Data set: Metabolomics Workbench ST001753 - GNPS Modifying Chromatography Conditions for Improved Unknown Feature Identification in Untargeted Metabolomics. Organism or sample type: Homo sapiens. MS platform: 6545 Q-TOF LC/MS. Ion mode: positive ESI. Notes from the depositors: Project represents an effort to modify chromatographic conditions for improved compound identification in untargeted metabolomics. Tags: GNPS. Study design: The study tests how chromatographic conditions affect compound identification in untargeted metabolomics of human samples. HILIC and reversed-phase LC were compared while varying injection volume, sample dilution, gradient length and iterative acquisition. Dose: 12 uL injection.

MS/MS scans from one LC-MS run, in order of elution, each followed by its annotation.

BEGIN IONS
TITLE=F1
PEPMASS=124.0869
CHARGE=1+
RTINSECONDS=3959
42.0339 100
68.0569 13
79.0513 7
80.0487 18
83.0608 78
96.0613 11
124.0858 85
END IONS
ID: The ion is C6H10N3+.
Peaks:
124.0858: C6H10N3+ precursor
83.0608: C4H7N2+
80.0487: C5H6N+
42.0339: C2H4N+

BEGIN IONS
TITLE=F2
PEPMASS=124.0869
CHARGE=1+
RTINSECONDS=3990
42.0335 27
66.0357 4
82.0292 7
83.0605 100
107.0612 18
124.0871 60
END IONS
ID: The ion is C6H10N3+.
Peaks:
124.0871: C6H10N3+ precursor
107.0612: C6H7N2+
83.0605: C4H7N2+
42.0335: C2H4N+

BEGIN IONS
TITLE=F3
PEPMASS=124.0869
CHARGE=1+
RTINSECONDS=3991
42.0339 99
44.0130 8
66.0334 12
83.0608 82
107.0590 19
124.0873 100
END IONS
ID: The ion is C6H10N3+.
Peaks:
124.0873: C6H10N3+ precursor
83.0608: C4H7N2+
66.0334: C4H4N+
42.0339: C2H4N+

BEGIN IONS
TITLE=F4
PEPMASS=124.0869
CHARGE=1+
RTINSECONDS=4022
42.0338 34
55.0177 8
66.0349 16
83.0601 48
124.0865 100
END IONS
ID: The ion is C6H10N3+.
Peaks:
124.0865: C6H10N3+ precursor
83.0601: C4H7N2+
42.0338: C2H4N+

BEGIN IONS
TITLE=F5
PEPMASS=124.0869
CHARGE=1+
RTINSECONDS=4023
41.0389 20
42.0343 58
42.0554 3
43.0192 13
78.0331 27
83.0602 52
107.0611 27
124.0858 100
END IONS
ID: The ion is C6H10N3+.
Peaks:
124.0858: C6H10N3+ precursor
107.0611: C6H7N2+
83.0602: C4H7N2+
78.0331: C5H4N+
42.0343: C2H4N+
41.0389: C3H5+

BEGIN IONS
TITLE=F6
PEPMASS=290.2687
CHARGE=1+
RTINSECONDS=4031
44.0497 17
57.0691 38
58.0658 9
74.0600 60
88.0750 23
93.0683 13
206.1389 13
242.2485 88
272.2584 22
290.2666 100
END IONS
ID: No confident match or formula.

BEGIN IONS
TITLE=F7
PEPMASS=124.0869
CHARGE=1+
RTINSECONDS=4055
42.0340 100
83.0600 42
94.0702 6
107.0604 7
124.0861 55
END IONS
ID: The ion is C6H10N3+.
Peaks:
124.0861: C6H10N3+ precursor
107.0604: C6H7N2+
83.0600: C4H7N2+
42.0340: C2H4N+

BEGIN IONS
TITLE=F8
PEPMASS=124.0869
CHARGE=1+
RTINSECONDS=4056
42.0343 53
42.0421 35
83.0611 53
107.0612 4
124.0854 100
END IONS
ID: The ion is C6H10N3+. Likely class: Organonitrogen compounds.
Peaks:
124.0854: C6H10N3+ precursor
107.0612: C6H7N2+
83.0611: C4H7N2+
42.0343: C2H4N+

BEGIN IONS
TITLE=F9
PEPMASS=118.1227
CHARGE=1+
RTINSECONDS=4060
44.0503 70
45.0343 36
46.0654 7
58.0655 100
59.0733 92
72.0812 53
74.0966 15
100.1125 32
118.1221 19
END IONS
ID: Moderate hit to N,N-Diethylethanolamine, CCN(CC)CCO; C6H15NO as [M+H]+. The formula is firmer than the structure. (Organonitrogen compounds).
Peaks:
118.1221: C6H16NO+ precursor
100.1125: C6H14N+
74.0966: C4H12N+
72.0812: C4H10N+
58.0655: C3H8N+
46.0654: C2H8N+
45.0343: C2H5O+
44.0503: C2H6N+

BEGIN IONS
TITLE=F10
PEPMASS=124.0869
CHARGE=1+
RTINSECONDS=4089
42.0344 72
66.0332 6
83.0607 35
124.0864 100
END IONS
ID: The ion is C6H10N3+.
Peaks:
124.0864: C6H10N3+ precursor
83.0607: C4H7N2+
66.0332: C4H4N+
42.0344: C2H4N+

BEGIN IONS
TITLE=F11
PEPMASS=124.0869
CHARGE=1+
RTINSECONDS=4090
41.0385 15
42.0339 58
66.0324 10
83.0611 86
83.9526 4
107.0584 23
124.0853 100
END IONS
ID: The ion is C6H10N3+.
Peaks:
124.0853: C6H10N3+ precursor
83.0611: C4H7N2+
42.0339: C2H4N+
41.0385: C3H5+

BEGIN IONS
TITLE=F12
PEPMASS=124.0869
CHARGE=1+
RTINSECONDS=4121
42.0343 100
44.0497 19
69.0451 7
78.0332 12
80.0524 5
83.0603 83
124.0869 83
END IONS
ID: The ion is C6H10N3+.
Peaks:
124.0869: C6H10N3+ precursor
83.0603: C4H7N2+
78.0332: C5H4N+
69.0451: C3H5N2+
44.0497: C2H6N+
42.0343: C2H4N+

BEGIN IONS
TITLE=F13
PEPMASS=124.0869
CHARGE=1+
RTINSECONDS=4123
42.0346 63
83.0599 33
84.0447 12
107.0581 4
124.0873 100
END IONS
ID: The ion is C6H10N3+.
Peaks:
124.0873: C6H10N3+ precursor
83.0599: C4H7N2+
42.0346: C2H4N+

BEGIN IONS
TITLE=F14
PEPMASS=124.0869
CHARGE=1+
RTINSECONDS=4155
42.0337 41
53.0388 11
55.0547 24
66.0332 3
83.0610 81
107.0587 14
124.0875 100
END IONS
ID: The ion is C6H10N3+.
Peaks:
124.0875: C6H10N3+ precursor
83.0610: C4H7N2+
66.0332: C4H4N+
55.0547: C4H7+
53.0388: C4H5+
42.0337: C2H4N+

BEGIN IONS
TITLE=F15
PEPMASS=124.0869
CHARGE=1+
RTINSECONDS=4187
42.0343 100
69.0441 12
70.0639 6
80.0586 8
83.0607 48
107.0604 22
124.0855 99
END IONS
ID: The ion is C6H10N3+.
Peaks:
124.0855: C6H10N3+ precursor
107.0604: C6H7N2+
83.0607: C4H7N2+
69.0441: C3H5N2+
42.0343: C2H4N+

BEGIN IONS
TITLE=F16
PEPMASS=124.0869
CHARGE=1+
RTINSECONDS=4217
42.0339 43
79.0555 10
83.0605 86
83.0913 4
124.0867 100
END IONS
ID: The ion is C6H10N3+. Likely class: Organonitrogen compounds.
Peaks:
124.0867: C6H10N3+ precursor
83.0605: C4H7N2+
42.0339: C2H4N+

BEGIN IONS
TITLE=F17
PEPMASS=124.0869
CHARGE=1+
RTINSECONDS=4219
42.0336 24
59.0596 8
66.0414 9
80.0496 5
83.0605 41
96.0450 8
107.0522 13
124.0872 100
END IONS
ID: The ion is C6H10N3+.
Peaks:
124.0872: C6H10N3+ precursor
83.0605: C4H7N2+
80.0496: C5H6N+
59.0596: C2H7N2+
42.0336: C2H4N+

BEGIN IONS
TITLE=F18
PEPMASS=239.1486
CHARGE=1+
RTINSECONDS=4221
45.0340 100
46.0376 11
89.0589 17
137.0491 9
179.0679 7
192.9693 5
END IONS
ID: C10H23O6+; most likely C10H22O6 as [M+H]+. No structure assigned.
Chance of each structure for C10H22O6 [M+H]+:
pentaethylene glycol, OCCOCCOCCOCCOCCO, p=50%
none of these, p=50%
Peaks:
89.0589: C4H9O2+
45.0340: C2H5O+

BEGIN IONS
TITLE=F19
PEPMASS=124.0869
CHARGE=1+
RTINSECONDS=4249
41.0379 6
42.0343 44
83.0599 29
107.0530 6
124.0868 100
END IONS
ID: The ion is C6H10N3+. Likely class: Organonitrogen compounds.
Peaks:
124.0868: C6H10N3+ precursor
83.0599: C4H7N2+
42.0343: C2H4N+
41.0379: C3H5+

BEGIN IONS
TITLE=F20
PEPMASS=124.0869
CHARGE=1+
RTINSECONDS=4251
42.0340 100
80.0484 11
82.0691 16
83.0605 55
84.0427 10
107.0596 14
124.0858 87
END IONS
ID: The ion is C6H10N3+.
Peaks:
124.0858: C6H10N3+ precursor
107.0596: C6H7N2+
83.0605: C4H7N2+
42.0340: C2H4N+

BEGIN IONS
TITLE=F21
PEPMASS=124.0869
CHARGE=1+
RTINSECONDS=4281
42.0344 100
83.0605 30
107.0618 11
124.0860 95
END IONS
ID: C6H10N3+; most likely C6H9N3 as [M+H]+. No structure assigned.
Chance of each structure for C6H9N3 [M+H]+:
2,4,6-trimethyl-1,3,5-triazine, Cc1nc(C)nc(C)n1, p=11%
Cyanomethine, Cc1cc(N)nc(C)n1, p=9%
2,5-dimethylpyrimidin-4-amine, Cc1ncc(C)c(N)n1, p=3%
none of these, p=77%
Peaks:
124.0860: C6H10N3+ precursor
83.0605: C4H7N2+
42.0344: C2H4N+

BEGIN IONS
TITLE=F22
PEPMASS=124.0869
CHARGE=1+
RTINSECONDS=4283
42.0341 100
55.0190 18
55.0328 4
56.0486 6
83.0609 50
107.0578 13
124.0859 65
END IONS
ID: The ion is C6H10N3+.
Peaks:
124.0859: C6H10N3+ precursor
83.0609: C4H7N2+
56.0486: C3H6N+
42.0341: C2H4N+

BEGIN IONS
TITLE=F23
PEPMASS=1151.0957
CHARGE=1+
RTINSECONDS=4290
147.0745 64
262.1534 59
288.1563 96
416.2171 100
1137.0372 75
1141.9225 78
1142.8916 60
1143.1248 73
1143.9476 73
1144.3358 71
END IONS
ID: No confident match or formula.

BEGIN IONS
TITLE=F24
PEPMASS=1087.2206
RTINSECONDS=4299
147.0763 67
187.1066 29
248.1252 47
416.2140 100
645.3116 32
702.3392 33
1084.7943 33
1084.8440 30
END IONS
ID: Not annotated.

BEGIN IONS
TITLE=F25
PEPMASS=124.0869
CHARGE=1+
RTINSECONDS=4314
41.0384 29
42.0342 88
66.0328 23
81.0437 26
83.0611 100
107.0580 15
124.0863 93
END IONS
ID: The ion is C6H10N3+.
Peaks:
124.0863: C6H10N3+ precursor
83.0611: C4H7N2+
81.0437: C4H5N2+
66.0328: C4H4N+
42.0342: C2H4N+
41.0384: C3H5+

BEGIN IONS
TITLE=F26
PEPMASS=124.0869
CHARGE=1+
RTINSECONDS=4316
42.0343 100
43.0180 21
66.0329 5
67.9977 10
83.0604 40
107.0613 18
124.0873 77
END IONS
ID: The ion is C6H10N3+.
Peaks:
124.0873: C6H10N3+ precursor
83.0604: C4H7N2+
66.0329: C4H4N+
42.0343: C2H4N+

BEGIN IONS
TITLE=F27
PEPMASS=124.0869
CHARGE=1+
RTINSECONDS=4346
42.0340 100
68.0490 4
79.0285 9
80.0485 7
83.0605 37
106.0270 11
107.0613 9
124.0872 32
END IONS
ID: The ion is C6H10N3+.
Peaks:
124.0872: C6H10N3+ precursor
83.0605: C4H7N2+
80.0485: C5H6N+
79.0285: C4H3N2+
68.0490: C4H6N+
42.0340: C2H4N+

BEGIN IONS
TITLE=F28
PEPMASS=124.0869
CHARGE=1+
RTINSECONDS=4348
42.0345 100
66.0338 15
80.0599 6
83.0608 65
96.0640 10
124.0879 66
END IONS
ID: The ion is C6H10N3+.
Peaks:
124.0879: C6H10N3+ precursor
83.0608: C4H7N2+
66.0338: C4H4N+
42.0345: C2H4N+

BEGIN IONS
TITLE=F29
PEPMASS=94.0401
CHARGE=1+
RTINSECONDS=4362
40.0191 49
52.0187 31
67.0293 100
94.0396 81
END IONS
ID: C4H4N3+; most likely C4H3N3 as [M+H]+. No structure assigned.
Chance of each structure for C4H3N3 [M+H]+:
1H-imidazole-5-carbonitrile, N#Cc1cnc[nH]1, p=8%
2-(aminomethylidene)propanedinitrile, N#CC(C#N)=CN, p=7%
none of these, p=85%
Peaks:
94.0396: C4H4N3+ precursor
67.0293: C3H3N2+
52.0187: C3H2N+
40.0191: C2H2N+

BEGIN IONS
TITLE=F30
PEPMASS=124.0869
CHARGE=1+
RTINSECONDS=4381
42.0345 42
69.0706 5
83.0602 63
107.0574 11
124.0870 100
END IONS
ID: The ion is C6H10N3+.
Peaks:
124.0870: C6H10N3+ precursor
83.0602: C4H7N2+
69.0706: C5H9+
42.0345: C2H4N+

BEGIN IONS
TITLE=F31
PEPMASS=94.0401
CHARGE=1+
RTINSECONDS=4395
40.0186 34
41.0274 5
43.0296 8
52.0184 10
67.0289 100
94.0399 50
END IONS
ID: C4H4N3+; most likely C4H3N3 as [M+H]+. No structure assigned.
Chance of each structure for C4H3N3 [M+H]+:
1H-imidazole-5-carbonitrile, N#Cc1cnc[nH]1, p=8%
2-(aminomethylidene)propanedinitrile, N#CC(C#N)=CN, p=7%
none of these, p=85%
Peaks:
94.0399: C4H4N3+ precursor
67.0289: C3H3N2+
52.0184: C3H2N+
40.0186: C2H2N+

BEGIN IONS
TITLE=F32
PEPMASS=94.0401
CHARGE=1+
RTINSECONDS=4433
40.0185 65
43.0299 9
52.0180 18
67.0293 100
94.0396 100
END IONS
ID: C4H4N3+; most likely C4H3N3 as [M+H]+. No structure assigned.
Chance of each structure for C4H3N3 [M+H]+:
1H-imidazole-5-carbonitrile, N#Cc1cnc[nH]1, p=8%
2-(aminomethylidene)propanedinitrile, N#CC(C#N)=CN, p=7%
none of these, p=85%
Peaks:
94.0396: C4H4N3+ precursor
67.0293: C3H3N2+
52.0180: C3H2N+
40.0185: C2H2N+

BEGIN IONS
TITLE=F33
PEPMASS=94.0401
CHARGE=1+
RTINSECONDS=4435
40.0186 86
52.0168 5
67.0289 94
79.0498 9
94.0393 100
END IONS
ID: C4H4N3+; most likely C4H3N3 as [M+H]+. No structure assigned.
Chance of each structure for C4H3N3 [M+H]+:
1H-imidazole-5-carbonitrile, N#Cc1cnc[nH]1, p=8%
2-(aminomethylidene)propanedinitrile, N#CC(C#N)=CN, p=7%
none of these, p=85%
Peaks:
94.0393: C4H4N3+ precursor
67.0289: C3H3N2+
40.0186: C2H2N+

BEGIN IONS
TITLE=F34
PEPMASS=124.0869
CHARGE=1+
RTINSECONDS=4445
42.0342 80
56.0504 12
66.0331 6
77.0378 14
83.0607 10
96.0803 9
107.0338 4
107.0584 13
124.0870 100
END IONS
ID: C6H10N3+; most likely C6H9N3 as [M+H]+. No structure assigned.
Chance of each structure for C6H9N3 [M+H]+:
2,4,6-trimethyl-1,3,5-triazine, Cc1nc(C)nc(C)n1, p=11%
Cyanomethine, Cc1cc(N)nc(C)n1, p=9%
2,5-dimethylpyrimidin-4-amine, Cc1ncc(C)c(N)n1, p=3%
none of these, p=77%
Peaks:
124.0870: C6H10N3+ precursor
83.0607: C4H7N2+
66.0331: C4H4N+
56.0504: C3H6N+
42.0342: C2H4N+

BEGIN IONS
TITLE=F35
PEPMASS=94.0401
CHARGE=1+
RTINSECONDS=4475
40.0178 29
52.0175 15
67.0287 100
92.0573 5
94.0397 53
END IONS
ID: C4H4N3+; most likely C4H3N3 as [M+H]+. No structure assigned.
Chance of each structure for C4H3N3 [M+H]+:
1H-imidazole-5-carbonitrile, N#Cc1cnc[nH]1, p=8%
2-(aminomethylidene)propanedinitrile, N#CC(C#N)=CN, p=7%
none of these, p=85%
Peaks:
94.0397: C4H4N3+ precursor
67.0287: C3H3N2+
52.0175: C3H2N+
40.0178: C2H2N+

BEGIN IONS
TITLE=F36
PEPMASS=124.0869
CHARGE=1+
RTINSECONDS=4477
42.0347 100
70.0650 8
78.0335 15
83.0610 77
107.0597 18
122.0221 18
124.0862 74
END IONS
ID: The ion is C6H10N3+.
Peaks:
124.0862: C6H10N3+ precursor
107.0597: C6H7N2+
83.0610: C4H7N2+
78.0335: C5H4N+
70.0650: C4H8N+
42.0347: C2H4N+

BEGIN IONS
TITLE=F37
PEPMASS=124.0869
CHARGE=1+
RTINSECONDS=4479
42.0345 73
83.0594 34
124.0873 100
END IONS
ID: The ion is C6H10N3+.
Peaks:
124.0873: C6H10N3+ precursor
83.0594: C4H7N2+
42.0345: C2H4N+

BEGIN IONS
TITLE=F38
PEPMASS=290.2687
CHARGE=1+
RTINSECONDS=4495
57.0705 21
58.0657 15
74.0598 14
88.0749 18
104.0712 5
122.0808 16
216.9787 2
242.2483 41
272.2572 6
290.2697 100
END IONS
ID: The ion is C16H36NO3+. Likely class: Organonitrogen compounds.
Peaks:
290.2697: C16H36NO3+ precursor
272.2572: C16H34NO2+
242.2483: C15H32NO+
122.0808: C4H12NO3+
104.0712: C4H10NO2+
88.0749: C4H10NO+
74.0598: C3H8NO+
58.0657: C3H8N+
57.0705: C4H9+
